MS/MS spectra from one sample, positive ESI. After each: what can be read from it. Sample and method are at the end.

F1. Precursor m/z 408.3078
strong (>30%): 149.022 [C8H5O3+] 221.177 [C14H23NO+•] 250.177 391.282 [C24H39O4+] 408.312 [C24H42NO4+ precursor]
medium (5-30%): 81.022 150.095 167.030 167.045 248.158 266.174 [C15H24NO3+] 279.152 307.255 362.300
-> Composition C24H42NO4+; not identified further. Likely class: Benzene and substituted derivatives. (p = 0.99). Eluted at 195 s.

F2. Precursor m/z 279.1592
strong (>30%): 149.023 [C8H5O3+]
medium (5-30%): 205.086 [C12H13O3+] 279.159 [C16H23O4+ precursor]
weak (<5%): 93.034 121.029 [C7H5O2+]
-> Composition C16H23O4+; not identified further. Likely class: Benzene and substituted derivatives. May be an in-source fragment. (p = 1.00). Eluted at 205 s.

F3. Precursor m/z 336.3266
strong (>30%): 319.301 [C22H39O+] 336.326 [C22H42NO+ precursor]
medium (5-30%): 301.287
weak (<5%): 55.055 [C4H7+] 67.058 81.068 95.087 [C7H11+] 97.101 [C7H13+] 107.086 [C8H11+] 111.116 114.089 119.084 139.107 149.124
-> Composition C22H42NO+; not identified further. (p = 0.96). Eluted at 231 s.

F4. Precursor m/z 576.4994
strong (>30%): 279.232 [C18H31O2+] 559.475 [C36H63O4+] 576.497 [C36H66NO4+ precursor]
medium (5-30%): 541.469
weak (<5%): 137.132 209.156 223.167 261.220 375.320 411.324 417.381 475.387 523.424 523.467
-> C36H66NO4+; most likely C36H62O4 as [M+NH4]+. No structure assigned. Likely class: Fatty Acyls. (p = 0.97). Eluted at 241 s.

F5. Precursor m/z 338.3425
strong (>30%): 338.342 [C22H44NO+ precursor]
medium (5-30%): 303.304 [C22H39+] 321.315 [C22H41O+]
weak (<5%): 55.057 69.071 83.086 [C6H11+] 95.086 [C7H11+] 97.101 [C7H13+] 109.103 121.101 [C9H13+] 135.116 [C10H15+] 149.132 [C11H17+] 247.240 282.277 [C18H36NO+]
-> Composition C22H44NO+; not identified further. Likely class: Fatty Acyls. (p = 1.00). Eluted at 271 s.

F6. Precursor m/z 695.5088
strong (>30%): 695.514 [C37H73N2NaO6P+ precursor]
medium (5-30%): 512.449 580.547 636.436 [C34H64NNaO6P+]
weak (<5%): 407.254 579.542 678.513
-> Lipid SM 32:2;O2 (C37H73N2O6P, [M+Na]+); chains and positions are not fixed. (p = 0.95). Eluted at 273 s.

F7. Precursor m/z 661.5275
strong (>30%): 661.526 [C36H74N2O6P+ precursor]
medium (5-30%): 184.073 [C5H15NO4P+]
weak (<5%): 124.997 643.533 659.388
-> C36H74N2O6P+; most likely C36H73N2O6P as [M+H]+. No structure assigned. Likely class: Sphingolipids. (p = 0.99). Eluted at 286 s.

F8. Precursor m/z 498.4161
strong (>30%): 165.091 [C10H13O2+] 463.378 [C29H51O4+] 498.419 [C29H56NO5+ precursor]
medium (5-30%): 193.085 [C11H13O3+] 211.101
weak (<5%): 137.099 149.094 211.117 372.963
-> C29H56NO5+; most likely C29H52O5 as [M+NH4]+. No structure assigned. (p = 0.98). Eluted at 331 s.

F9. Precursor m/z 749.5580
strong (>30%): 749.559 [C41H79N2NaO6P+ precursor]
medium (5-30%): 566.496 [C38H64NO2+] 690.488 [C38H70NNaO6P+]
weak (<5%): 146.983 184.076 [C12H10NO+] 690.563 691.569 691.602 723.540
-> C41H79N2NaO6P+; most likely C41H79N2O6P as [M+Na]+. No structure assigned. Likely class: Sphingolipids. (p = 0.99). Eluted at 331 s.

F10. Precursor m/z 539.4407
strong (>30%): 522.414 [C31H56NO5+] 539.441 [C31H59N2O5+ precursor]
medium (5-30%): 59.067 88.113 [C5H14N+] 88.117 261.108
weak (<5%): 521.420
-> Composition C31H59N2O5+; not identified further. This ion alone may not settle the call. (p = 0.93). Eluted at 334 s.

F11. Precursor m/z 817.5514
strong (>30%): 219.174 [C15H23O+] 817.550 [C48H73N4O7+ precursor]
medium (5-30%): 179.107 [C11H15O2+] 688.410 [C41H56N2O7+•] 744.459 [C44H62N3O7+] 758.551 [C47H72N3O5+] 759.561
weak (<5%): 184.072 [C7H10N3O3+] 185.078 186.075 235.178 576.270 632.334 [C36H46N3O7+] 688.376
-> Composition C48H73N4O7+; not identified further. Likely class: Benzene and substituted derivatives. (p = 0.94). Eluted at 347 s.
Candidates for C48H69N3O7 [M+NH4]+, with the chance of each: CC(C)(C)c1cc(Cn2c(=O)n(Cc3cc(C(C)(C)C)c(O)c(C(C)(C)C)c3)c(=O)n(Cc3cc(C(C)(C)C)c(O)c(C(C)(C)CO)c3)c2=O)cc(C(C)(C)C)c1O (in silico): 8%; CC(C)(C)c1cc(Cn2c(=O)n(Cc3cc(C(C)(C)C)c(O)c(C(C)(C)C)c3)c(=O)n(Cc3cc(C(C)(C)C)c(O)c(C(C)(C)C)c3O)c2=O)cc(C(C)(C)C)c1O (in silico): 6%; not listed: 86%

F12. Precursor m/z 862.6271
strong (>30%): 520.511 [C34H66NO2+] 844.616 [C46H86NO12+] 862.627 [C46H88NO13+ precursor]
medium (5-30%): 264.267 [C18H34N+] 502.500 [C34H64NO+] 538.522 [C34H68NO3+] 682.565 [C40H76NO7+]
weak (<5%): 184.075 [C12H10NO+] 256.261 490.483 621.506 700.572 [C40H78NO8+] 802.537 804.546 [C42H78NO13+]
-> Hex2Cer 18:1;O2/16:0, C46H87NO13, [M+H]+ (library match). Compound class: dihexosylceramide. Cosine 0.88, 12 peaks. Eluted at 355 s.

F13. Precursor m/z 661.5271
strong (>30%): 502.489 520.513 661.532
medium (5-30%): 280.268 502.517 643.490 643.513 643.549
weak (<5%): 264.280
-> Lipid PE-Cer 34:1;O2 (C36H73N2O6P, [M+H]+); chains and positions are not fixed. (p = 0.95). Eluted at 356 s.

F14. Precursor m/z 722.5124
strong (>30%): 722.513 [C41H73NO7P+ precursor]
medium (5-30%): 359.257 [C23H35O3+] 364.262 581.491
weak (<5%): 119.082 129.069 133.106 184.074 [C5H15NO4P+] 201.160 266.289 279.275 482.265 [C25H41NO6P+] 704.493 705.495
-> C41H73NO7P+; most likely C41H72NO7P as [M+H]+. No structure assigned. Likely class: Glycerophospholipids. (p = 0.98). Eluted at 379 s.

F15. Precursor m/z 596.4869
strong (>30%): 207.102 [C12H15O3+] 225.113 [C12H17O4+] 309.169 [C17H25O5+] 533.467 561.464 579.464 [C35H63O6+]
medium (5-30%): 165.093 179.108 211.091 421.330 [C26H45O4+] 477.393 [C30H53O4+] 561.444
weak (<5%): 57.070 263.167
-> Composition C35H66NO6+; not identified further. (p = 0.94). Eluted at 386 s.

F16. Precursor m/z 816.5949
strong (>30%): 816.589 [C48H83NO7P+ precursor]
medium (5-30%): 184.073 [C5H15NO4P+] 758.567 [C46H79O6P+•]
weak (<5%): 631.562 756.558 757.504
-> Lipid: PC O-40:8 (C48H82NO7P, [M+H]+). Eluted at 393 s.

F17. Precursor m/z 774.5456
strong (>30%): 385.274 390.277
medium (5-30%): 184.073 [C5H15NO4P+] 185.078 508.286 [C27H43NO6P+] 633.525 [C43H69O3+]
weak (<5%): 186.080 292.300 756.529
-> Composition C45H77NO7P+; not identified further. Likely class: Glycerophospholipids. (p = 1.00). Eluted at 398 s.

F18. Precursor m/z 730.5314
strong (>30%): 589.522 [C38H69O4+]
medium (5-30%): 184.073 [C5H15NO4P+] 712.598
weak (<5%): 125.001 185.073 264.269 265.266 548.553 549.545 550.544 588.529 712.638
-> Best ion formula, uncertain: C40H77NO8P+. Eluted at 405 s.

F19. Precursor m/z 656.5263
strong (>30%): 337.273 [C21H37O3+] 656.526 [C41H70NO5+ precursor]
medium (5-30%): 267.219 285.214 285.236 335.259 [C21H35O3+] 335.276 359.260 [C23H35O3+] 639.444 639.505 639.541
weak (<5%): 121.104 197.131
-> C41H70NO5+; most likely C41H66O5 as [M+NH4]+. No structure assigned. Likely class: Glycerolipids. (p = 1.00). Eluted at 409 s.

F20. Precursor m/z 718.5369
strong (>30%): 577.520 [C37H69O4+]
medium (5-30%): 184.073 [C5H15NO4P+]
-> Composition C39H77NO8P+; not identified further. Likely class: Glycerophospholipids. (p = 0.99). Eluted at 409 s.

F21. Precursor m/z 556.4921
strong (>30%): 339.290 [C21H39O3+] 521.457 [C33H61O4+] 521.480 539.461 556.494 [C33H66NO5+ precursor]
medium (5-30%): 121.101 [C9H13+] 257.212 [C15H29O3+] 283.233 285.235 285.252 311.251 311.269 313.273 [C19H37O3+]
weak (<5%): 109.103
-> Level 4: C33H66NO5+. Eluted at 412 s.

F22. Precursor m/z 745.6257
strong (>30%): 184.073 [C5H15NO4P+] 745.621 [C42H86N2O6P+ precursor]
medium (5-30%): 604.536
weak (<5%): 125.001 603.539 727.597 743.232
-> Lipid: SM 37:1;O2 (C42H85N2O6P, [M+H]+). Eluted at 412 s.

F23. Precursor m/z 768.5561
strong (>30%): 627.536 [C41H71O4+] 768.557 [C43H79NO8P+ precursor]
medium (5-30%): 341.304 [C21H41O3+]
weak (<5%): 184.072
-> Composition C43H79NO8P+; not identified further. Likely class: Glycerophospholipids. (p = 0.99). Eluted at 420 s.

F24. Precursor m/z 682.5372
strong (>30%): 337.276 [C21H37O3+] 647.504 [C43H67O4+] 682.540 [C43H72NO5+ precursor]
medium (5-30%): 293.225 [C22H29+] 311.238 [C22H31O+] 361.270 385.275 [C25H37O3+] 665.514 [C43H69O5+]
weak (<5%): 203.149 223.153 227.176 269.236 383.267 665.441
-> diacylglycerol; DG 18:2_22:6; C43H68O5; [M+NH4]+. Eluted at 427 s.

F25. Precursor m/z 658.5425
strong (>30%): 337.275 [C21H37O3+] 339.289 [C21H39O3+] 623.503 [C41H67O4+] 641.518 [C41H69O5+] 658.539 [C41H72NO5+ precursor]
medium (5-30%): 267.212 [C20H27+] 359.259 [C23H35O3+]
weak (<5%): 135.119 203.171 269.223 285.224 287.234 359.277 [C20H39O5+] 361.277
-> diacylglycerol; DG 38:6; C41H68O5; [M+NH4]+. Eluted at 438 s.

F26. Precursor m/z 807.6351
strong (>30%): 807.636 [C45H89N2NaO6P+ precursor]
medium (5-30%): 624.569 748.561 [C42H80NNaO6P+]
weak (<5%): 184.075 579.533 720.548 720.571
-> Lipid SM 40:2;O2 (C45H89N2O6P, [M+Na]+); chains and positions are not fixed. (p = 0.99). Eluted at 438 s.

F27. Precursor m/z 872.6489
strong (>30%): 872.650 [C52H91NO7P+ precursor]
medium (5-30%): 184.074 [C5H15NO4P+] 814.632
weak (<5%): 219.170 403.242 439.273 557.416 785.665 789.615 [C48H86O6P+] 812.645 813.659 813.687 855.582 855.626 [C52H88O7P+]
-> Lipid: PC O-44:8 (C52H90NO7P, [M+H]+). Eluted at 439 s.

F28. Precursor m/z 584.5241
strong (>30%): 549.489 [C35H65O4+]
medium (5-30%): 285.242 [C17H33O3+] 311.260 [C19H35O3+] 313.275 [C19H37O3+] 339.291 [C21H39O3+] 584.525 [C35H70NO5+ precursor]
weak (<5%): 567.501 [C35H67O5+]
-> C35H70NO5+; most likely C35H66O5 as [M+NH4]+. No structure assigned. Likely class: Glycerolipids. (p = 1.00). Eluted at 448 s.

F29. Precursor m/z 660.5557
strong (>30%): 625.519 [C41H69O4+] 643.531 [C41H71O5+] 660.560 [C41H74NO5+ precursor]
medium (5-30%): 289.254 [C20H33O+] 337.274 [C21H37O3+] 339.294 361.280 363.292
weak (<5%): 205.193 271.241 [C20H31+] 287.239 314.284 315.284 345.282
-> Composition C41H74NO5+; not identified further. Likely class: Glycerolipids. (p = 1.00). Eluted at 449 s.

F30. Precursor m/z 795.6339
strong (>30%): 795.633 [C44H89N2NaO6P+ precursor]
medium (5-30%): 612.568 736.560 [C41H80NNaO6P+]
weak (<5%): 184.074
-> C44H89N2NaO6P+; most likely C44H89N2O6P as [M+Na]+. No structure assigned. Likely class: Sphingolipids. (p = 0.95). Eluted at 451 s.

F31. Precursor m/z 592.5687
strong (>30%): 262.254 [C18H32N+] 574.558 [C38H72NO2+]
medium (5-30%): 264.275 575.554 592.562 [C38H74NO3+ precursor]
weak (<5%): 236.243 250.250 457.286 544.538
-> C38H74NO3+; most likely C38H73NO3 as [M+H]+. No structure assigned. (p = 0.97). Eluted at 456 s.

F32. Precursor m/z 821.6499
strong (>30%): 821.652 [C46H91N2NaO6P+ precursor]
medium (5-30%): 638.582 762.580 [C43H82NNaO6P+]
weak (<5%): 761.418
-> C46H91N2NaO6P+; most likely C46H91N2O6P as [M+Na]+. No structure assigned. Likely class: Sphingolipids. (p = 0.99). Eluted at 456 s.

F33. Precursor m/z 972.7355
strong (>30%): 630.619 [C42H80NO2+] 954.728 [C54H100NO12+] 972.734 [C54H102NO13+ precursor]
medium (5-30%): 264.269 [C18H34N+] 612.608 [C42H78NO+] 648.621 792.685 [C52H90NO4+]
weak (<5%): 252.264 600.587 630.674 813.679 951.671 954.811 955.873
-> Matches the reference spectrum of Hex2Cer 18:1;O2/24:1: C54H101NO13, ion [M+H]+. Double-bond positions are not determined. Belongs to dihexosylceramide. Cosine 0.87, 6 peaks. Eluted at 459 s.

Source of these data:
Run type: pooled QC
Data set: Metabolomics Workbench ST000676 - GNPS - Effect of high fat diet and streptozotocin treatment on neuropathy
